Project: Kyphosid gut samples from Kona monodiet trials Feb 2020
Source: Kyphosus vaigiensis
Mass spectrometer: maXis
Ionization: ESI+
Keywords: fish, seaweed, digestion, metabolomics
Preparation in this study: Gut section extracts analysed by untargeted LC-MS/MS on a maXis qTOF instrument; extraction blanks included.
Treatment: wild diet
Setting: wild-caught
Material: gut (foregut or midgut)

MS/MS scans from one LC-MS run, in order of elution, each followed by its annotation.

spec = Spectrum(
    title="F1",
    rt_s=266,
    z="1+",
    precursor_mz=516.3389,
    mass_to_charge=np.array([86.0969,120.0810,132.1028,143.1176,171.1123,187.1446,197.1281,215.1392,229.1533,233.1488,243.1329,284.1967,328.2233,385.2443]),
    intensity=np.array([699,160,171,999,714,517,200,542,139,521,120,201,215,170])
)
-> C24H46N5O7+; most likely C24H45N5O7 as [M+H]+. No structure assigned.
Peak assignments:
385.2443: C18H33N4O5+
328.2233: C16H30N3O4+
284.1967: C14H26N3O3+
243.1329: C9H17N5O3+•
233.1488: C10H21N2O4+
215.1392: C10H19N2O3+
197.1281: C10H17N2O2+
187.1446: C9H19N2O2+
171.1123: C8H15N2O2+
143.1176: C7H15N2O+
132.1028: C6H14NO2+
120.0810: C8H10N+
86.0969: C5H12N+

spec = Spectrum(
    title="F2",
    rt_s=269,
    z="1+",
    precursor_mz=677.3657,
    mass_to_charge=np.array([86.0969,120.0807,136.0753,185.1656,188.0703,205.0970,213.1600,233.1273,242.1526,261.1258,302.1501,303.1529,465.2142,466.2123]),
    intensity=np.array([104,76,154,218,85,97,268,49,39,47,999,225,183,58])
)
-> C36H49N6O7+; most likely C36H48N6O7 as [M+H]+. No structure assigned.
Candidates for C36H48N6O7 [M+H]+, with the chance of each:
CCC(C)C(N)C(=O)NC(C(=O)NC(Cc1ccc(O)cc1)C(=O)N1CCCC1C(=O)NC(Cc1c[nH]c2ccccc12)C(=O)O)C(C)C 20%
CCC(C)C(NC(=O)C(N)C(C)C)C(=O)NC(Cc1ccc(O)cc1)C(=O)N1CCCC1C(=O)NC(Cc1c[nH]c2ccccc12)C(=O)O (in silico) 13%
not listed 67%
Peak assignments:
465.2142: C25H29N4O5+
302.1501: C16H20N3O3+
213.1600: C11H21N2O2+
205.0970: C11H13N2O2+
188.0703: C11H10NO2+
185.1656: C10H21N2O+
136.0753: C8H10NO+
120.0807: C8H10N+
86.0969: C5H12N+

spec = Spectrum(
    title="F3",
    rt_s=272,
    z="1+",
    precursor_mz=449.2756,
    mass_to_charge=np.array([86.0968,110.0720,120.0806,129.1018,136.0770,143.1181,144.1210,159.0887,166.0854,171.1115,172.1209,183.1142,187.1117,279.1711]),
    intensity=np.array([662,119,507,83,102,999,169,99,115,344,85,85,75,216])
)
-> C23H37N4O5+; most likely C23H36N4O5 as [M+H]+. No structure assigned. Class: Polypeptides.
Peak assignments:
279.1711: C15H23N2O3+
187.1117: C13H15O+
166.0854: C9H12NO2+
143.1181: C7H15N2O+
129.1018: C6H13N2O+
120.0806: C8H10N+
110.0720: C5H8N3+
86.0968: C5H12N+

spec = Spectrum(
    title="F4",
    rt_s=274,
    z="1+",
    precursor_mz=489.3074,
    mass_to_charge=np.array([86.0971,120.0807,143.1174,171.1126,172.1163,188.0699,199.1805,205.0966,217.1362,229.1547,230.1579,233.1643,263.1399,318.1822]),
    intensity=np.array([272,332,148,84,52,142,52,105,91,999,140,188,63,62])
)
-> C26H41N4O5+; most likely C26H40N4O5 as [M+H]+. No structure assigned. Class: Polypeptides.
Peak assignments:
318.1822: C17H24N3O3+
263.1399: C14H19N2O3+
233.1643: C14H21N2O+
229.1547: C11H21N2O3+
205.0966: C11H13N2O2+
199.1805: C11H23N2O+
188.0699: C11H10NO2+
171.1126: C8H15N2O2+
143.1174: C7H15N2O+
120.0807: C8H10N+
86.0971: C5H12N+

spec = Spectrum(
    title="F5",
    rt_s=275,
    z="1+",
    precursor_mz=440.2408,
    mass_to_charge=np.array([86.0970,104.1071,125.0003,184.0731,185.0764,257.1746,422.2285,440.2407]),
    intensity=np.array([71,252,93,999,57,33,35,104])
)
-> Lipid PC 11:0 (C19H38NO8P, [M+H]+); chains and positions are not fixed.
Peak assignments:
440.2407: precursor
184.0731: C5H15NO4P+
125.0003: C2H6O4P+
104.1071: C5H14NO+
86.0970: C5H12N+

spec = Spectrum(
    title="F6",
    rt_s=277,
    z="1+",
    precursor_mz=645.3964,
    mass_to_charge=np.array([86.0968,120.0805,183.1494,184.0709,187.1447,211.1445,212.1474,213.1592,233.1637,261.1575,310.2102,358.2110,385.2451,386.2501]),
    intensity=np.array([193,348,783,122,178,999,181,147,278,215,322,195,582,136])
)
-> C33H53N6O7+; most likely C33H52N6O7 as [M+H]+. No structure assigned. Class: Polypeptides.
Peak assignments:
385.2451: C18H33N4O5+
233.1637: C12H19N5+•
213.1592: C11H21N2O2+
211.1445: C11H19N2O2+
187.1447: C9H19N2O2+
184.0709: C7H10N3O3+
183.1494: C10H19N2O+
120.0805: C8H10N+
86.0968: C5H12N+

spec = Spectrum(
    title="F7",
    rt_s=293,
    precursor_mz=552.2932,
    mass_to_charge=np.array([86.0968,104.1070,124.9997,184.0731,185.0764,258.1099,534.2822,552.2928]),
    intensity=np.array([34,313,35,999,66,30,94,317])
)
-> No confident match or formula.

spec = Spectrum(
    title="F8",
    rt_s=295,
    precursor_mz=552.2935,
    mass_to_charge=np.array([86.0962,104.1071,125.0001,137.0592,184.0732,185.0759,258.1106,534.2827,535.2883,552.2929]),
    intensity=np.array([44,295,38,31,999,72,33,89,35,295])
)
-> No annotation.

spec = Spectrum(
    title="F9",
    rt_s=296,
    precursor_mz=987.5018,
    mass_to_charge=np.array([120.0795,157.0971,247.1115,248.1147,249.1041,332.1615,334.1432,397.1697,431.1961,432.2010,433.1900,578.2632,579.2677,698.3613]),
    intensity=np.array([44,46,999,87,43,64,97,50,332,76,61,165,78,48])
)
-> Unassigned.

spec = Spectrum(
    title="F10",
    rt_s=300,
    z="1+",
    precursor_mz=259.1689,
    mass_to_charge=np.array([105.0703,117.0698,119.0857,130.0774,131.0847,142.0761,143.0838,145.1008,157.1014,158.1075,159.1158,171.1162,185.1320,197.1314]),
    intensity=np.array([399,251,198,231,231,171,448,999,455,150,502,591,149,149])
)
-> Ion formula C17H23O2+; adduct and structure open.
Peak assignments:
185.1320: C14H17+
171.1162: C13H15+
157.1014: C12H13+
145.1008: C11H13+
131.0847: C10H11+
130.0774: C10H10+•
119.0857: C9H11+
117.0698: C9H9+
105.0703: C8H9+

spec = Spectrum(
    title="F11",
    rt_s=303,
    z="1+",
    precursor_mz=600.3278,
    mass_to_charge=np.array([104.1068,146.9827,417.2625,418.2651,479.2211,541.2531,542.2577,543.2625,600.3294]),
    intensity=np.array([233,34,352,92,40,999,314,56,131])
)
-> C28H52NNaO9P+; most likely C28H52NO9P as [M+Na]+. No structure assigned. Class: Glycerophospholipids.
Peak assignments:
600.3294: precursor
541.2531: C25H43NaO9P+
104.1068: C5H14NO+

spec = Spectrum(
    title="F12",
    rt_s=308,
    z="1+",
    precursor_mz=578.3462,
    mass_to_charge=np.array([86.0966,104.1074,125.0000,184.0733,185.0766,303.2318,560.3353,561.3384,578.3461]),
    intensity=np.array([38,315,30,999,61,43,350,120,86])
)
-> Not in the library, but it fragments like LPC 18:2 offset by +58.0055 = +C2H2O2. Likely C28H52NO9P, observed as [M+H]+.
Peak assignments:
578.3461: precursor
560.3353: C28H51NO8P+
184.0733: C5H15NO4P+
125.0000: C2H6O4P+
104.1074: C5H14NO+
86.0966: C5H12N+

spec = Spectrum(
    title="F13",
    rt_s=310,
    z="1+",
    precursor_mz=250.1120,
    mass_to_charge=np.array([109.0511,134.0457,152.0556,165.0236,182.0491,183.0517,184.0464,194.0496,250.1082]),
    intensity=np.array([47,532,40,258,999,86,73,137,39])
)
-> C11H16N5S+; most likely C11H15N5S as [M+H]+. No structure assigned. Class: Imidazopyrimidines.
Candidates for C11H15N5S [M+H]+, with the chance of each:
N-(3-methylbut-2-enyl)-2-methylsulfanyl-7H-purin-6-amine, CSc1nc(NCC=C(C)C)c2[nH]cnc2n1 34%
not listed 66%
Peak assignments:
194.0496: C7H8N5S+
182.0491: C6H8N5S+
165.0236: C6H5N4S+
134.0457: C5H4N5+
109.0511: C4H5N4+

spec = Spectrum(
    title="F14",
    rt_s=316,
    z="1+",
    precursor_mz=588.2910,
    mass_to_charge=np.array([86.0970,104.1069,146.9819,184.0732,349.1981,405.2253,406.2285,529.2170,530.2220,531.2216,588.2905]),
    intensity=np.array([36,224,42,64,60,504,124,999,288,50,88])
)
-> C26H48NNaO10P+; most likely C26H48NO10P as [M+Na]+. No structure assigned.
Candidates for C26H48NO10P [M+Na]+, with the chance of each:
CCCCCC(O)C=CC1C(O)CC(O)C1CC=CCC(=O)OC(CO)COP(=O)([O-])OCC[N+](C)(C)C (in silico) 19%
not listed 81%
Peak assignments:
588.2905: precursor
529.2170: C23H39NaO10P+
349.1981: C18H30NaO5+
146.9819: C2H5NaO4P+
104.1069: C5H14NO+

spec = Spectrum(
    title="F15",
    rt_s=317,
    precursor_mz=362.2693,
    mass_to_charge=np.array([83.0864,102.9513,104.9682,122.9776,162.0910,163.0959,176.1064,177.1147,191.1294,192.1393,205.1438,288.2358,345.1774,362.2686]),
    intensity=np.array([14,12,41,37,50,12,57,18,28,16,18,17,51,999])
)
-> Unassigned.

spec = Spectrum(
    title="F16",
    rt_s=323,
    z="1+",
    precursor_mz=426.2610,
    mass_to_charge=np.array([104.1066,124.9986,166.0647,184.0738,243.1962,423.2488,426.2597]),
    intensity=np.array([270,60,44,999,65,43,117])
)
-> Level 3: LPC 11:0 | C19H40NO7P | [M+H]+.
Peak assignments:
426.2597: precursor
243.1962: C14H27O3+
184.0738: C5H15NO4P+
166.0647: C12H8N+
104.1066: C5H14NO+

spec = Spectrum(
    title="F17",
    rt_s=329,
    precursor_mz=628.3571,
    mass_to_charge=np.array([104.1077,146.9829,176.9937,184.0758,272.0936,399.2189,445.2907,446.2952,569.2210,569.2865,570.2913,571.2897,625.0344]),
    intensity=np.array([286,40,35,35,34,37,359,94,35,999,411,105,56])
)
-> No annotation.

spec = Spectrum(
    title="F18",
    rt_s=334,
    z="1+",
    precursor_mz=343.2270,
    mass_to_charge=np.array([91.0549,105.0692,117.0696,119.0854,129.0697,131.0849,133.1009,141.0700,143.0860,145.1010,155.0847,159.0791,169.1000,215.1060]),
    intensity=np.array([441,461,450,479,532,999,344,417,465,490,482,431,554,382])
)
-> Ion formula C22H31O3+; adduct and structure open.
Peak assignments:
215.1060: C14H15O2+
155.0847: C12H11+
145.1010: C11H13+
143.0860: C11H11+
141.0700: C11H9+
133.1009: C10H13+
131.0849: C10H11+
129.0697: C10H9+
119.0854: C9H11+
117.0696: C9H9+
105.0692: C8H9+
91.0549: C7H7+

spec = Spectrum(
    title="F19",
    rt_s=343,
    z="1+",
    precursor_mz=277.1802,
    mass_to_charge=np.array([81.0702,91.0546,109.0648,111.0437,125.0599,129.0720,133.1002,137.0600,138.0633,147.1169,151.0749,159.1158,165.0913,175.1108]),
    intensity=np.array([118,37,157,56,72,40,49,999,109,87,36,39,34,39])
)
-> Ion formula C17H25O3+; adduct and structure open.
Peak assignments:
147.1169: C11H15+
137.0600: C8H9O2+
125.0599: C7H9O2+
111.0437: C6H7O2+
109.0648: C7H9O+
81.0702: C6H9+

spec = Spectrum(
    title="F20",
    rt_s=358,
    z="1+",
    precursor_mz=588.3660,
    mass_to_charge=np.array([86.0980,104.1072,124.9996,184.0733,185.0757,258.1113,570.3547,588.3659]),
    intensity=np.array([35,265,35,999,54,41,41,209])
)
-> Lipid PC 22:3 (C30H54NO8P, [M+H]+); chains and positions are not fixed.
Peak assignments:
588.3659: precursor
570.3547: C30H53NO7P+
184.0733: C5H15NO4P+
104.1072: C5H14NO+
